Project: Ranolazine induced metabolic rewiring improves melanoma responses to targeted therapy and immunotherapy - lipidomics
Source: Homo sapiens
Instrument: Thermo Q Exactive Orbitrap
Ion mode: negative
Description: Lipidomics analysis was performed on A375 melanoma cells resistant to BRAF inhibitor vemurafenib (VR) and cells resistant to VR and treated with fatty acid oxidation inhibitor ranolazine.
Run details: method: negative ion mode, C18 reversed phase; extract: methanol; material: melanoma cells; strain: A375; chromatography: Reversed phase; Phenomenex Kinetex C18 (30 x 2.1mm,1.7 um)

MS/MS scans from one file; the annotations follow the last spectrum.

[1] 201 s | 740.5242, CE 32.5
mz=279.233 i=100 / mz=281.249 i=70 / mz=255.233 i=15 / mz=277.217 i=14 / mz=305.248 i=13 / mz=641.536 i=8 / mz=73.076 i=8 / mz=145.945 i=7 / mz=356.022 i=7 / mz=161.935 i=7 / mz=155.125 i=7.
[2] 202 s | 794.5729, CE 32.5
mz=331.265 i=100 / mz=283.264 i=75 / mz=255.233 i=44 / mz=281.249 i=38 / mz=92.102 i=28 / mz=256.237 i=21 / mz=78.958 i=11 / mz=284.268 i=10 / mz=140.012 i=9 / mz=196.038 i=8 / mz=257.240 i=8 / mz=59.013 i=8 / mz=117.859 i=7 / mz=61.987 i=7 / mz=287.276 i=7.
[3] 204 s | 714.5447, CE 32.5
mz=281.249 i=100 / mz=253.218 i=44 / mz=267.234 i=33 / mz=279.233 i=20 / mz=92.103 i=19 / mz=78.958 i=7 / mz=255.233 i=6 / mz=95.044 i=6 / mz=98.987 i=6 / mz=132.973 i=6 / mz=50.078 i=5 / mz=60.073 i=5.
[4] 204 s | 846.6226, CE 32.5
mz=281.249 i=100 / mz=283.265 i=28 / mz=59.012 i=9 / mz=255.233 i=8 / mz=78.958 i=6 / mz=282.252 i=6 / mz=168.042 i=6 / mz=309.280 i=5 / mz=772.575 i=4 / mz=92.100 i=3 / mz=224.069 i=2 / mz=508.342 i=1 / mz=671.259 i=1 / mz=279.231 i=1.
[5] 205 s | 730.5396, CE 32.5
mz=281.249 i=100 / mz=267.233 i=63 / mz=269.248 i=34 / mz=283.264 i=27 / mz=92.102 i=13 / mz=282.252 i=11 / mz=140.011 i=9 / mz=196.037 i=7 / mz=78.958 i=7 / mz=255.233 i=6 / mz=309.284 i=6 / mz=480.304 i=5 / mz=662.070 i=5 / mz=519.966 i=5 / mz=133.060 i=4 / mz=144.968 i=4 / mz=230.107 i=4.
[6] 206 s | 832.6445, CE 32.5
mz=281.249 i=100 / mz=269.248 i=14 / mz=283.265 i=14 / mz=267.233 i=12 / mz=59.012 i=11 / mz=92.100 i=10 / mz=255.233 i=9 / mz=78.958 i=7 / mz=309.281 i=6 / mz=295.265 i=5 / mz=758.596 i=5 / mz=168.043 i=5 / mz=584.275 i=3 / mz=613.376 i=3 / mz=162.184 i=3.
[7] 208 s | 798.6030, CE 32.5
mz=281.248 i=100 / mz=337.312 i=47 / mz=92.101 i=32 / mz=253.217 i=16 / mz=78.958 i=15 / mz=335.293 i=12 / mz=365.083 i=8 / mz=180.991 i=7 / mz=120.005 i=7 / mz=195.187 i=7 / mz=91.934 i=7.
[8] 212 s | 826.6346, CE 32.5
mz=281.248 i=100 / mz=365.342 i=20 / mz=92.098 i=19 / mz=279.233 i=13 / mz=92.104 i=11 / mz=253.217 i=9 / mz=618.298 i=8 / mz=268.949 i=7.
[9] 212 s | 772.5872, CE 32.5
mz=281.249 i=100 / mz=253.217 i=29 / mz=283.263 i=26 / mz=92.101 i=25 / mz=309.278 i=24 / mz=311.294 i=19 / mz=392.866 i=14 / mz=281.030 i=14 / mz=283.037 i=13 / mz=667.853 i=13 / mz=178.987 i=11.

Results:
1 (740.5242): Likely formula C41H76NO8P ([M-H]-, ion C41H75NO8P-). Class: Glycerophospholipids. Estimated probability 0.95.
Fragment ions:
  305.248 C20H33O2-
  281.249 C18H33O2-
  279.233 C18H31O2-
  277.217 C18H29O2-
  255.233 C16H31O2-
2 (794.5729): PE 18:0_22:4, C45H82NO8P, [M-H]-; phosphatidylethanolamine by its class-specific fragments.
Fragment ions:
  331.265 C22H35O2-
  283.264 C18H35O2-
  281.249 C18H33O2-
  255.233 C16H31O2-
  196.038 C5H11NO5P-
  140.012 C2H7NO4P-
3 (714.5447): Likely formula C40H78NO7P ([M-H]-, ion C40H77NO7P-). Class: Glycerophospholipids.
Fragment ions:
  281.249 C18H33O2-
  279.233 C18H31O2-
  255.233 C16H31O2-
  253.218 C16H29O2-
4 (846.6226): Likely formula C44H86NO8P ([M+CH3COO]-, ion C46H89NO10P-). Class: Glycerophospholipids.
Fragment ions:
  309.280 C20H37O2-
  283.265 C18H35O2-
  281.249 C18H33O2-
  255.233 C16H31O2-
  168.042 C4H11NO4P-
5 (730.5396): [M-H]- of PE 35:1, C40H78NO8P (rule-based lipid annotation). Only the total of carbons and double bonds is known.
Fragment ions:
  283.264 C18H35O2-
  281.249 C18H33O2-
  269.248 C17H33O2-
  267.233 C17H31O2-
  255.233 C16H31O2-
  196.037 C5H11NO5P-
  140.011 C2H7NO4P-
6 (832.6445): Ion formula C46H91NO9P-; adduct and structure open. Class: Glycerophospholipids.
Fragment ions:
  295.265 C19H35O2-
  283.265 C18H35O2-
  281.249 C18H33O2-
  269.248 C17H33O2-
  267.233 C17H31O2-
  255.233 C16H31O2-
  168.043 C4H11NO4P-
7 (798.6030): Likely formula C45H86NO8P ([M-H]-, ion C45H85NO8P-). Class: Glycerophospholipids.
Fragment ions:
  281.248 C18H33O2-
  253.217 C16H29O2-
  180.991 C4H6O6P-
8 (826.6346): Likely formula C47H90NO8P ([M-H]-, ion C47H89NO8P-). Class: Glycerophospholipids. Estimated probability 0.95.
Fragment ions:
  365.342 C24H45O2-
  281.248 C18H33O2-
  279.233 C18H31O2-
  253.217 C16H29O2-
9 (772.5872): [M-H]- of PE 38:1, C43H84NO8P. Estimated probability 0.94.
Fragment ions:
  283.263 C18H35O2-
  283.037 C12H12O6P-
  281.249 C18H33O2-
  253.217 C16H29O2-
